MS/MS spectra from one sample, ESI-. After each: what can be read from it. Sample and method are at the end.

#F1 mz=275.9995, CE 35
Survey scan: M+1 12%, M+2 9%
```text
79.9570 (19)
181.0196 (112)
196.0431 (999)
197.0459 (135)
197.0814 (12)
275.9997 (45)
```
Likely formula C9H11NO5S2 ([M-H]-, ion C9H10NO5S2-). Estimated probability 0.99. RT = 304 s.
Structure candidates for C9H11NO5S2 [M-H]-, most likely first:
3-(methylthio)acetaminophen sulfate, CSc1cc(NC(C)=O)ccc1OS(=O)(=O)O, p=0.18
none of these, p=0.82
Peak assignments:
181.0196 C8H7NO2S-•
196.0431 C9H10NO2S-
275.9997 C9H10NO5S2- precursor

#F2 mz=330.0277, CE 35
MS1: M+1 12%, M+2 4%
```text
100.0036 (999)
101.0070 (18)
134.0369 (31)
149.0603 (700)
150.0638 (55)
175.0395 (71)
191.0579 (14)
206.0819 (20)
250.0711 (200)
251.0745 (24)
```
Likely formula C12H13NO8S ([M-H]-, ion C12H12NO8S-). Estimated probability 0.99. RT = 306 s.
Structure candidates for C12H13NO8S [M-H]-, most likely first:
COc1cc(C=CC(=O)NCC(=O)O)ccc1OS(=O)(=O)O (in silico), p=0.11
none of these, p=0.89
Peak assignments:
100.0036 C3H2NO3-
149.0603 C9H9O2-
175.0395 C10H7O3-
250.0711 C12H12NO5-

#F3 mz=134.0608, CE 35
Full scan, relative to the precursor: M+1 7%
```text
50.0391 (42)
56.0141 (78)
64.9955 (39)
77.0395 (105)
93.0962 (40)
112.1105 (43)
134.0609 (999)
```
Ion formula C8H8NO-; adduct and structure open. May be an in-source fragment. Estimated probability 0.97. RT = 302 s.
Peak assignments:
56.0141 C2H2NO-
77.0395 C6H5-
134.0609 C8H8NO- precursor

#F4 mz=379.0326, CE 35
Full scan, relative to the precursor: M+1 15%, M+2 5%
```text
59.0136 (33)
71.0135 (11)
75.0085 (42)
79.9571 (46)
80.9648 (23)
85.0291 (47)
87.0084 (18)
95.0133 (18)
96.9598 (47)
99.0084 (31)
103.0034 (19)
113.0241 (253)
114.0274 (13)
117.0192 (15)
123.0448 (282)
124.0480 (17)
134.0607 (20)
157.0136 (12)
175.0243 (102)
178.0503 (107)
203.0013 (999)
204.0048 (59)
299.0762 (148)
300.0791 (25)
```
Likely formula C13H16O11S ([M-H]-, ion C13H15O11S-). Estimated probability 0.99. RT = 303 s.
Peak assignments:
75.0085 C2H3O3-
85.0291 C4H5O2-
96.9598 HO4S-
113.0241 C5H5O3-
123.0448 C7H7O2-
175.0243 C6H7O6-
203.0013 C7H7O5S-
299.0762 C13H15O8-

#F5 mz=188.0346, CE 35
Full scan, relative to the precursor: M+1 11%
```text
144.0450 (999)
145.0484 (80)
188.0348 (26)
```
Likely formula C10H7NO3 ([M-H]-, ion C10H6NO3-). Estimated probability 0.99. RT = 300 s.
Structure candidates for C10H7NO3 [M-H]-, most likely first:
Kynurenic acid, O=C(O)c1cc(=O)c2ccccc2[nH]1, p=0.36
4-oxo-1H-quinoline-3-carboxylic acid, O=C(O)c1cnc2ccccc2c1O, p=0.04
none of these, p=0.60
Peak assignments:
144.0450 C9H6NO-
188.0348 C10H6NO3- precursor

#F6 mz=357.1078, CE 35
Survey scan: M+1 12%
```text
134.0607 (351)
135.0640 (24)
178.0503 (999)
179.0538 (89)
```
Ion formula C18H17N2O6-; adduct and structure open. Estimated probability 0.98. RT = 304 s.
Peak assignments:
134.0607 C8H8NO-
178.0503 C9H8NO3-

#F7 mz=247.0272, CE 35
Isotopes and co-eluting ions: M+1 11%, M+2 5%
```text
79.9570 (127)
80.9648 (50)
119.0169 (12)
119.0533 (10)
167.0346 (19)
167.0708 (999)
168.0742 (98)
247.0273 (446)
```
Likely formula C9H12O6S ([M-H]-, ion C9H11O6S-). Class: Organic sulfuric acids and derivatives. Estimated probability 0.99. RT = 301 s.
Peak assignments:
80.9648 HO3S-
167.0708 C9H11O3-
247.0273 C9H11O6S- precursor

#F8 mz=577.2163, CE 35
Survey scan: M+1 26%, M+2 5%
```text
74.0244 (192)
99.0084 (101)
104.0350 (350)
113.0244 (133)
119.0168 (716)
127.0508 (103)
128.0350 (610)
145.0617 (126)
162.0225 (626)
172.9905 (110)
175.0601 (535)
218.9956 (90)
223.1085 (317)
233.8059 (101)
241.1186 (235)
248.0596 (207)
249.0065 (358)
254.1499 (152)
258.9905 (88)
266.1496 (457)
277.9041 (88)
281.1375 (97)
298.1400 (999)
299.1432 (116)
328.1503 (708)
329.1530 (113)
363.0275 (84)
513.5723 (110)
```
C32H34FN2O5S- fits the precursor and fragments; [M-H]- of C32H35FN2O5S. Structure not assigned. RT = 290 s.
Peak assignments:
74.0244 C2H4NO2-
99.0084 C4H3O3-
104.0350 C3H6NO3-
119.0168 C4H7O2S-
127.0508 C5H7N2O2-
128.0350 C5H6NO3-
145.0617 C5H9N2O3-
162.0225 C5H8NO3S-
172.9905 C6H5O4S-
241.1186 C11H17N2O4-
248.0596 C9H14NO5S-
254.1499 C15H23FS-•
266.1496 C16H23FS-•
281.1375 C16H22FOS-
298.1400 C16H23FO2S-•

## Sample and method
Acquired on: Thermo Orbitrap Exploris 480
Preparation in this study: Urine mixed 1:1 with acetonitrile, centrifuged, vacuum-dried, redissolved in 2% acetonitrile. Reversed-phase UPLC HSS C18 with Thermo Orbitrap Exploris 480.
This injection: run type: pooled QC; sample source: Solvent Mixture; material: Urine
Project: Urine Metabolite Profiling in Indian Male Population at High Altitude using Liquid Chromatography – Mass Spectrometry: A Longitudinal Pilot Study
